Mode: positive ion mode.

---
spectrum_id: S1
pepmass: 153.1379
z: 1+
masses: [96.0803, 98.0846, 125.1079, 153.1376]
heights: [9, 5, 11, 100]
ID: Composition C9H17N2+; not identified further. Class: Azepanes. It comes off at 16.3 min.
Peak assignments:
m/z 96.0803 C6H10N+ loss of C3H7N
m/z 125.1079 C7H13N2+ loss of C2H4
m/z 153.1376 precursor

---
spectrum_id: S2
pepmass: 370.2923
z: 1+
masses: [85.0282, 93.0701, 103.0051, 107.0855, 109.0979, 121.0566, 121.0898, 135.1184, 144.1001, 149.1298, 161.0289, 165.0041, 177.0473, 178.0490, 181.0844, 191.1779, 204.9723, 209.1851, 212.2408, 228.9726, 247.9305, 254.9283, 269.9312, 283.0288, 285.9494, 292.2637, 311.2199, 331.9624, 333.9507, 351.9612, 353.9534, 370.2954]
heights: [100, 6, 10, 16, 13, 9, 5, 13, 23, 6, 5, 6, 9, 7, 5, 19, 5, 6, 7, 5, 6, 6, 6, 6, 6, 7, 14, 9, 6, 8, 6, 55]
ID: Composition C21H40NO4+; not identified further. It comes off at 5.8 min.
Peak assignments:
m/z 85.0282 C4H5O2+
m/z 93.0701 C7H9+
m/z 107.0855 C8H11+
m/z 292.2637 C19H34NO+ loss of C2H6O3
m/z 311.2199 C18H31O4+ loss of C3H9N
m/z 370.2954 precursor

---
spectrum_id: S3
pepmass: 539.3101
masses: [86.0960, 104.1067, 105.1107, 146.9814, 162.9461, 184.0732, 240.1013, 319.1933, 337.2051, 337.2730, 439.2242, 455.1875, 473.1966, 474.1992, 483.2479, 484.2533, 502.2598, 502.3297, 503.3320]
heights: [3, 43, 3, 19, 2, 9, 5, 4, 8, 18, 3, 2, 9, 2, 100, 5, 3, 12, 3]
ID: Not annotated. It comes off at 6.9 min.

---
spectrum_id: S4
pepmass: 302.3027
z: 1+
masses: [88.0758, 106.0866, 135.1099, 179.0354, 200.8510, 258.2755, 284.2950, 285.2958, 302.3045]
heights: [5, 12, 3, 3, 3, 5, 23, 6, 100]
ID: Composition C18H40NO2+; not identified further. It comes off at 5.8 min.
Peak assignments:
m/z 284.2950 C18H38NO+ loss of H2O
m/z 302.3045 precursor

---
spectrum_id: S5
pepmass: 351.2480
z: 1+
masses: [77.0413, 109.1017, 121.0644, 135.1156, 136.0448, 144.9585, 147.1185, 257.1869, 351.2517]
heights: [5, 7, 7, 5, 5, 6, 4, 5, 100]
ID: Composition C19H36NaO4+; not identified further. This ion alone may not settle the call. It comes off at 8.9 min.
Peak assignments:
m/z 109.1017 C8H13+
m/z 121.0644 C8H9O+
m/z 135.1156 C10H15+
m/z 351.2517 precursor

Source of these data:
Organism or sample type: Homo sapiens and Solanum lycopersicum mixture
MS platform: maXis
Material: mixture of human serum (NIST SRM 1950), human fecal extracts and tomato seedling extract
Serum percent: 75
Extract: 70/30 methanol/water, SPE Oasis HLB
Study: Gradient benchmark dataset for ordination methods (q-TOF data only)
